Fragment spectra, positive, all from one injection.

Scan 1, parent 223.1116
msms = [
    (105.033, 100, "C7H5O+"),
    (107.049, 4, "C7H7O+"),
    (117.070, 3),
    (145.065, 18, "C10H9O+ loss of C6H6"),
    (205.101, 7, "C16H13+ loss of H2O"),
    (223.112, 49, "precursor")
]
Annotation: Likely formula C16H14O ([M+H]+, ion C16H15O+). Confidence 0.86. Eluted at 1042 s.
Candidates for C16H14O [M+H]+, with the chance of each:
  Dypnone, CC(=CC(=O)c1ccccc1)c1ccccc1, p=0.07
  3-(4-methylphenyl)-1-phenylprop-2-en-1-one, Cc1ccc(C=CC(=O)c2ccccc2)cc1, p=0.07
  3-cyclohepta-1,3,6-trien-1-yl-1-phenylprop-2-en-1-one, O=C(C=CC1=CC=CCC=C1)c1ccccc1, p=0.07
  3-cyclohepta-1,4,6-trien-1-yl-1-phenylprop-2-en-1-one, O=C(C=CC1=CCC=CC=C1)c1ccccc1, p=0.03
  something else, p=0.76

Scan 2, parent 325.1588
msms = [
    (91.054, 12, "C7H7+"),
    (105.033, 100, "C7H5O+"),
    (105.070, 10, "C8H9+"),
    (107.049, 5, "C7H7O+"),
    (205.101, 26, "C16H13+"),
    (219.117, 8, "C17H15+"),
    (221.096, 10, "C16H13O+"),
    (229.101, 7, "C18H13+ loss of C6H8O"),
    (232.111, 5),
    (234.104, 7),
    (246.099, 5),
    (247.111, 22, "C18H15O+ loss of C6H6"),
    (307.148, 7, "C24H19+ loss of H2O"),
    (325.158, 54, "precursor")
]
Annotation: Ion formula C24H21O+; adduct and structure open. Confidence 0.95. Eluted at 1061 s.

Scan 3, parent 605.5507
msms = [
    (95.085, 36, "C7H11+"),
    (97.101, 22, "C7H13+"),
    (107.086, 4, "C8H11+"),
    (109.101, 27, "C8H13+"),
    (111.117, 15, "C8H15+"),
    (121.101, 15, "C9H13+"),
    (123.117, 14, "C9H15+"),
    (135.117, 17, "C10H15+"),
    (137.132, 6, "C10H17+"),
    (149.132, 8, "C11H17+"),
    (247.242, 9, "C18H31+"),
    (265.252, 19, "C18H33O+"),
    (267.268, 8, "C18H35O+"),
    (605.549, 100, "precursor")
]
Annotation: Ion formula C39H73O4+; adduct and structure open. Confidence 1.00. Eluted at 1080 s.

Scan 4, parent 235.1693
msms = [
    (91.054, 7, "C7H7+"),
    (95.085, 9, "C7H11+"),
    (105.033, 17, "C7H5O+"),
    (105.070, 6, "C8H9+"),
    (107.049, 39, "C7H7O+"),
    (135.080, 5, "C9H11O+"),
    (137.059, 4, "C8H9O2+ loss of C7H14"),
    (151.075, 12, "C9H11O2+ loss of C6H12"),
    (161.096, 8, "C11H13O+ loss of C4H10O"),
    (165.091, 14, "C10H13O2+ loss of C5H10"),
    (179.107, 8, "C11H15O2+ loss of C4H8"),
    (207.080, 8),
    (207.137, 5, "C13H19O2+ loss of C2H4"),
    (235.169, 100, "precursor")
]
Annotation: Likely formula C15H22O2 ([M+H]+, ion C15H23O2+). Confidence 0.91. Eluted at 1096 s.

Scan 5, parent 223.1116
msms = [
    (105.033, 100, "C7H5O+"),
    (145.065, 13, "C10H9O+ loss of C6H6"),
    (205.101, 6, "C16H13+ loss of H2O"),
    (223.112, 38, "precursor")
]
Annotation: Likely formula C16H14O ([M+H]+, ion C16H15O+). Confidence 0.89. Eluted at 1106 s.

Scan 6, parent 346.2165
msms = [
    (91.054, 33, "C7H7+"),
    (105.070, 8, "C8H9+"),
    (117.070, 14, "C9H9+"),
    (129.070, 35, "C10H9+"),
    (131.085, 51, "C10H11+"),
    (167.085, 8, "C13H11+"),
    (181.101, 8, "C14H13+"),
    (193.100, 4),
    (207.117, 100, "C16H15+"),
    (219.117, 6, "C17H15+"),
    (233.132, 16, "C18H17+"),
    (311.179, 10, "C24H23+ loss of H2O + NH3")
]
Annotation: Tentative composition C24H28NO+. Confidence 0.82. Eluted at 1138 s.

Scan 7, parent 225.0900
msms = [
    (95.085, 2),
    (105.033, 14, "C7H5O+"),
    (109.101, 2),
    (179.085, 9, "C14H11+ loss of CH2O2"),
    (197.059, 13, "C13H9O2+ loss of C2H4"),
    (207.080, 57, "C15H11O+ loss of H2O"),
    (225.091, 100, "precursor")
]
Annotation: Likely formula C15H12O2 ([M+H]+, ion C15H13O2+). Confidence 0.99. Eluted at 1148 s.

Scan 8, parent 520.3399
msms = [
    (104.107, 33, "C5H14NO+"),
    (184.073, 100, "C5H15NO4P+"),
    (502.329, 6, "C26H49NO6P+ loss of H2O"),
    (520.338, 11, "precursor")
]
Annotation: Lipid: LPC 18:2 (C26H50NO7P, [M+H]+). The chain is known only by its carbons and double bonds. Eluted at 1161 s.

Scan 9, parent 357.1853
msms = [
    (91.054, 33, "C7H7+"),
    (105.033, 39, "C7H5O+"),
    (117.070, 100, "C9H9+"),
    (131.085, 13, "C10H11+"),
    (133.064, 37, "C9H9O+"),
    (141.070, 4),
    (193.101, 11, "C15H13+"),
    (217.101, 15, "C17H13+"),
    (219.116, 28, "C17H15+"),
    (237.127, 50, "C17H17O+"),
    (301.121, 4),
    (357.183, 23, "precursor")
]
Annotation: Likely formula C25H24O2 ([M+H]+, ion C25H25O2+). Confidence 0.95. Eluted at 1193 s.

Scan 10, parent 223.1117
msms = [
    (105.034, 58, "C7H5O+"),
    (117.070, 5, "C9H9+"),
    (129.070, 3),
    (145.065, 81, "C10H9O+ loss of C6H6"),
    (205.101, 17, "C16H13+ loss of H2O"),
    (223.112, 100, "precursor")
]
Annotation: Likely formula C16H14O ([M+H]+, ion C16H15O+). Confidence 0.94. Eluted at 1196 s.
Candidates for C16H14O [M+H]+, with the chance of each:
  4-phenyl-3,4-dihydro-2H-naphthalen-1-one, O=C1CCC(c2ccccc2)c2ccccc21, p=0.09
  Dypnone, CC(=CC(=O)c1ccccc1)c1ccccc1, p=0.07
  something else, p=0.84

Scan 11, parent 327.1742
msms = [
    (91.054, 100, "C7H7+"),
    (105.033, 66, "C7H5O+"),
    (105.070, 66, "C8H9+"),
    (107.049, 49, "C7H7O+"),
    (117.070, 25, "C9H9+"),
    (129.070, 19, "C10H9+"),
    (181.101, 13, "C14H13+"),
    (207.116, 24, "C16H15+"),
    (209.096, 18, "C15H13O+"),
    (223.111, 34, "C16H15O+"),
    (231.117, 16, "C18H15+ loss of C6H8O"),
    (249.127, 24, "C18H17O+ loss of C6H6"),
    (309.163, 15, "C24H21+ loss of H2O"),
    (327.174, 37, "precursor")
]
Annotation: Ion formula C24H23O+; adduct and structure open. Confidence 0.93. Eluted at 1204 s.

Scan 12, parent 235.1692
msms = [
    (91.054, 5, "C7H7+"),
    (97.101, 13, "C7H13+"),
    (105.033, 7, "C7H5O+"),
    (123.044, 8, "C7H7O2+"),
    (137.059, 9, "C8H9O2+ loss of C7H14"),
    (151.075, 20, "C9H11O2+ loss of C6H12"),
    (161.096, 8, "C11H13O+ loss of C4H10O"),
    (165.091, 31, "C10H13O2+ loss of C5H10"),
    (179.106, 13, "C11H15O2+ loss of C4H8"),
    (189.164, 4, "C14H21+ loss of CH2O2"),
    (193.122, 7, "C12H17O2+ loss of C3H6"),
    (207.174, 6, "C14H23O+ loss of CO"),
    (217.158, 9, "C15H21O+ loss of H2O"),
    (235.169, 100, "precursor")
]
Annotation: Ion formula C15H23O2+; adduct and structure open. Confidence 1.00. Eluted at 1210 s.

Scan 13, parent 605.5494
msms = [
    (95.085, 43, "C7H11+"),
    (97.101, 24, "C7H13+"),
    (109.101, 29, "C8H13+"),
    (111.117, 11, "C8H15+"),
    (121.101, 18, "C9H13+"),
    (123.117, 16, "C9H15+"),
    (135.117, 14, "C10H15+"),
    (137.132, 6, "C10H17+"),
    (149.132, 8, "C11H17+"),
    (247.242, 8, "C18H31+"),
    (265.252, 16, "C18H33O+"),
    (267.268, 7, "C18H35O+"),
    (520.268, 5),
    (605.549, 100, "precursor")
]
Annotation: Likely formula C39H74O5 ([M+H-H2O]+, ion C39H73O4+). Likely class: Glycerolipids. Confidence 0.94. Eluted at 1213 s.

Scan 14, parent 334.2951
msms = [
    (90.055, 10, "C3H8NO2+"),
    (95.086, 9, "C7H11+"),
    (105.070, 6, "C8H9+"),
    (109.101, 6, "C8H13+"),
    (113.060, 8, "C6H9O2+"),
    (117.070, 7, "C9H9+"),
    (121.101, 7, "C9H13+"),
    (123.117, 7, "C9H15+"),
    (206.104, 8),
    (256.179, 9),
    (280.261, 8),
    (298.274, 18, "C18H36NO2+ loss of 2 H2O"),
    (316.284, 100, "C18H38NO3+ loss of H2O"),
    (317.283, 14)
]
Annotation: Likely formula C18H39NO4 ([M+H]+, ion C18H40NO4+). Confidence 0.80. Eluted at 1223 s.

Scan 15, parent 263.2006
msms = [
    (107.049, 9, "C7H7O+"),
    (123.117, 19, "C9H15+"),
    (132.138, 38),
    (133.065, 9, "C9H9O+"),
    (135.080, 52, "C9H11O+"),
    (147.080, 21, "C10H11O+"),
    (149.096, 43, "C10H13O+"),
    (151.075, 61, "C9H11O2+"),
    (161.096, 22, "C11H13O+"),
    (165.091, 27, "C10H13O2+ loss of C7H14"),
    (175.111, 82, "C12H15O+ loss of C5H12O"),
    (179.106, 46, "C11H15O2+ loss of C6H12"),
    (189.127, 18, "C13H17O+ loss of C4H10O"),
    (263.200, 100, "precursor")
]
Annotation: Ion formula C17H27O2+; adduct and structure open. Confidence 0.99. Eluted at 1250 s.

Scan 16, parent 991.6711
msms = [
    (104.107, 59, "C5H14NO+"),
    (184.073, 84, "C5H15NO4P+"),
    (478.329, 15),
    (496.339, 100)
]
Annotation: Ion formula C48H101N2O14P2+; adduct and structure open. Likely class: Glycerophospholipids. Confidence 0.99. Eluted at 1274 s.

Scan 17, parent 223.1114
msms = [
    (105.033, 100, "C7H5O+"),
    (117.070, 3),
    (145.065, 15, "C10H9O+ loss of C6H6"),
    (205.101, 8, "C16H13+ loss of H2O"),
    (223.112, 43, "precursor")
]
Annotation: Likely formula C16H14O ([M+H]+, ion C16H15O+). Confidence 0.89. Eluted at 1292 s.

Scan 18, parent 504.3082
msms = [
    (93.070, 9, "C7H9+"),
    (95.086, 9, "C7H11+"),
    (120.966, 43),
    (121.101, 10, "C9H13+"),
    (129.054, 10, "C6H9O3+"),
    (164.008, 41),
    (205.195, 13, "C15H25+"),
    (271.242, 16, "C20H31+"),
    (340.292, 9),
    (341.268, 43, "C20H37O4+"),
    (363.289, 100, "C23H39O3+"),
    (415.222, 15, "C21H36O6P+ loss of C4H11NO"),
    (445.271, 19, "C23H42O6P+ loss of C2H5NO"),
    (461.223, 15)
]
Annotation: LPE 20:3, C25H46NO7P, [M+H]+; lysophosphatidylethanolamine by its class-specific fragments. Eluted at 1301 s.

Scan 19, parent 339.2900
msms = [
    (91.054, 5, "C7H7+"),
    (95.086, 13, "C7H11+"),
    (97.101, 10, "C7H13+"),
    (105.033, 11, "C7H5O+"),
    (109.101, 12, "C8H13+"),
    (111.117, 6, "C8H15+"),
    (121.101, 12, "C9H13+"),
    (123.117, 5, "C9H15+"),
    (135.117, 10, "C10H15+"),
    (149.132, 7, "C11H17+"),
    (219.117, 8),
    (265.252, 5, "C18H33O+ loss of C3H6O2"),
    (321.278, 7, "C21H37O2+ loss of H2O"),
    (339.289, 100, "precursor")
]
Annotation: Ion formula C21H39O3+; adduct and structure open. Confidence 1.00. Eluted at 1311 s.

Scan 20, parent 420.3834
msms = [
    (95.086, 22, "C7H11+"),
    (109.101, 24, "C8H13+"),
    (111.117, 19, "C8H15+"),
    (123.117, 17, "C9H15+"),
    (135.117, 25, "C10H15+"),
    (149.132, 15, "C11H17+"),
    (161.132, 14, "C12H17+"),
    (175.148, 15, "C13H19+"),
    (179.179, 14, "C13H23+"),
    (203.179, 18, "C15H23+"),
    (257.226, 26),
    (285.257, 23),
    (367.335, 100, "C27H43+ loss of 2 H2O + NH3"),
    (385.345, 93, "C27H45O+ loss of H2O + NH3")
]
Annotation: Likely formula C27H46O2 ([M+NH4]+, ion C27H50NO2+). Confidence 0.75. Eluted at 1314 s.
Candidates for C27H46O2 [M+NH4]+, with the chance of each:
  25-Hydroxycholesterol, CC(CCCC(C)(C)O)C1CCC2C3CC=C4CC(O)CCC4(C)C3CCC12C, p=0.28
  cholest-5-ene-3beta,24-diol, CC(C)C(O)CCC(C)C1CCC2C3CC=C4CC(O)CCC4(C)C3CCC12C, p=0.15
  20S-Hydroxycholesterol, CC(C)CCCC(C)(O)C1CCC2C3CC=C4CC(O)CCC4(C)C3CCC21C, p=0.03
  something else, p=0.54

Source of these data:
Source: Homo sapiens
MS platform: LTQ Orbitrap Velos
Study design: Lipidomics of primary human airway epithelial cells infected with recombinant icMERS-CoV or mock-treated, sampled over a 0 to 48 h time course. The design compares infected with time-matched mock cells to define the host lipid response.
This injection: time: 0 h; treatment: icMERS-CoV infection; extract: MPLEx chloroform/methanol, lipid phase; material: primary human airway epithelial cells; method: lipidomics, positive mode, LC-MS/MS, LTQ Orbitrap Velos
Data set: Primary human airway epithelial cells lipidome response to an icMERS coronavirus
